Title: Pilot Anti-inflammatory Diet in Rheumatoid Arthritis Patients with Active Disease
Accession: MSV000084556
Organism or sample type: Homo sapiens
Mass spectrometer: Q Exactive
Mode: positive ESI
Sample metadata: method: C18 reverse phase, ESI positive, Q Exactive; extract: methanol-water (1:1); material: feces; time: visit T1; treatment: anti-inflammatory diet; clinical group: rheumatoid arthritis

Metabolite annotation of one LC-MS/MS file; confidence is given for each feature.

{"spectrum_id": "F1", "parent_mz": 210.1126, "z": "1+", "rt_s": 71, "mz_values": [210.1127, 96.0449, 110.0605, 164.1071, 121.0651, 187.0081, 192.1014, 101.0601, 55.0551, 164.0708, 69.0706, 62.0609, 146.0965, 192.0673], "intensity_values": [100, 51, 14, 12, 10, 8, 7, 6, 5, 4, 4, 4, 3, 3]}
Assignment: Composition C11H16NO3+; not identified further. Confidence 0.94.
Assigned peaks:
55.0551 = C4H7+
62.0609 = C2H8NO+
69.0706 = C5H9+
96.0449 = C5H6NO+
101.0601 = C5H9O2+
110.0605 = C6H8NO+
121.0651 = C8H9O+
146.0965 = C10H12N+
164.0708 = C9H10NO2+
164.1071 = C10H14NO+
192.1014 = C11H14NO2+
210.1127 = C11H16NO3+ precursor
Ranked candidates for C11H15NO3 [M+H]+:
CCC(C)C(C(=O)O)n1ccccc1=O (in silico) (0.15)
2-(2-formylpyrrol-1-yl)-3-methylpentanoic acid, CCC(C)C(C(=O)O)n1cccc1C=O (0.05)
none of these (0.80)

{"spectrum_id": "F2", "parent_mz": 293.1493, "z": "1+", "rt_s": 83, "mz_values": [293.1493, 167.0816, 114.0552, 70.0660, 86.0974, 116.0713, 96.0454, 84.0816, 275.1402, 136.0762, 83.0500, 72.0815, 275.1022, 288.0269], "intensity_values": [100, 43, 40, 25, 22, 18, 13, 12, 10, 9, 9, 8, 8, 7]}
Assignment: Composition C15H21N2O4+; not identified further. Confidence 0.99.
Assigned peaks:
70.0660 = C4H8N+
72.0815 = C4H10N+
83.0500 = C5H7O+
84.0816 = C5H10N+
86.0974 = C5H12N+
96.0454 = C5H6NO+
114.0552 = C5H8NO2+
116.0713 = C5H10NO2+
136.0762 = C8H10NO+
167.0816 = C8H11N2O2+
275.1402 = C15H19N2O3+
293.1493 = C15H21N2O4+ precursor
Ranked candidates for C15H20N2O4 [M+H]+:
O=C(O)C1CCCN1C(=O)CCCCn1ccccc1=O (0.17)
none of these (0.83)

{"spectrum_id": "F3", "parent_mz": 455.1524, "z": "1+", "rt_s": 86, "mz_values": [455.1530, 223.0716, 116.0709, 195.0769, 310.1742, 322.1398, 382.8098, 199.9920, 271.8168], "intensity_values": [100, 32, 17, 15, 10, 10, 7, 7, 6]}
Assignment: No annotation.
